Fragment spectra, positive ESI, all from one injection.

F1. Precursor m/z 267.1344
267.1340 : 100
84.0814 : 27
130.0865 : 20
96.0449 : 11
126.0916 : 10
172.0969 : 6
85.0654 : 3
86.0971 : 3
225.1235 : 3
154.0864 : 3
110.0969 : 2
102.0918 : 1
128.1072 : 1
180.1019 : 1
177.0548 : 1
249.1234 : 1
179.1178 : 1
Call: Likely formula C13H18N2O4 ([M+H]+, ion C13H19N2O4+). Class: Carboxylic acids and derivatives. Confidence 0.71. Elutes at 0.6 min.
Ranked candidates for C13H18N2O4 [M+H]+: CC(=O)NC(CCCCn1ccc(=O)cc1)C(=O)O (in silico) 0.12; CC(=O)NC(CCCC[n+]1cccc(O)c1)C(=O)[O-] (in silico) 0.03; not listed 0.85
Assigned peaks: 267.1340 precursor; 225.1235 C11H17N2O3+ (loss of C2H2O); 180.1019 C10H14NO2+ (loss of C3H5NO2); 177.0548 C10H9O3+ (loss of C3H10N2O); 172.0969 C8H14NO3+ (loss of C5H5NO); 154.0864 C8H12NO2+; 130.0865 C6H12NO2+; 128.1072 C7H14NO+; 126.0916 C7H12NO+; 110.0969 C7H12N+; 102.0918 C5H12NO+; 96.0449 C5H6NO+; 86.0971 C5H12N+; 85.0654 C5H9O+; 84.0814 C5H10N+

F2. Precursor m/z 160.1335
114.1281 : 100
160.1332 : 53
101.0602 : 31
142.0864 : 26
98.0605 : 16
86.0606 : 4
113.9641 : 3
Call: Level 3: related to the [M+H]+ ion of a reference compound, CCCCCCNNC(C)=O, with +O -HN (+0.9840 Da). (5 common, 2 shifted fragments) Ion C8H18NO2+, neutral C8H17NO2. The formula is firmer than the structure. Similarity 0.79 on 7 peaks. Elutes at 0.6 min.
Assigned peaks: 160.1332 precursor; 114.1281 C7H16N+ (loss of CH2O2); 101.0602 C5H9O2+ (loss of C3H9N); 86.0606 C4H8NO+ (loss of C4H10O)

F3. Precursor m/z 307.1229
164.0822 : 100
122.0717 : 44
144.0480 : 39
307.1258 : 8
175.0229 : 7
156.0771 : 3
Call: Likely formula C14H19N4O2S ([M]+, ion C14H19N4O2S+). Confidence 0.97. Elutes at 0.6 min.
Ranked candidates for C14H19N4O2S [M]+: CC(=O)Nc1nc(C)ncc1C[n+]1csc(CCO)c1C (in silico) 0.20; CC(=O)OCCc1sc[n+](Cc2cnc(C)nc2N)c1C 0.09; CC(=O)Nc1ccc(C[n+]2csc(CCO)c2C)c(N)n1 0.03; not listed 0.68
Assigned peaks: 307.1258 precursor; 164.0822 C8H10N3O+; 144.0480 C6H10NOS+; 122.0717 C6H8N3+

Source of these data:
Source: Mus musculus
Acquired on: Q Exactive
Preparation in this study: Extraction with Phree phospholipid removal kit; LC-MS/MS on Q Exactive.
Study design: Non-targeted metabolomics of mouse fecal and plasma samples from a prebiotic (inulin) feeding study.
Treatment: inulin prebiotic
Extract: Phree phospholipid removal kit
Title: Plasma and Fecal Samples
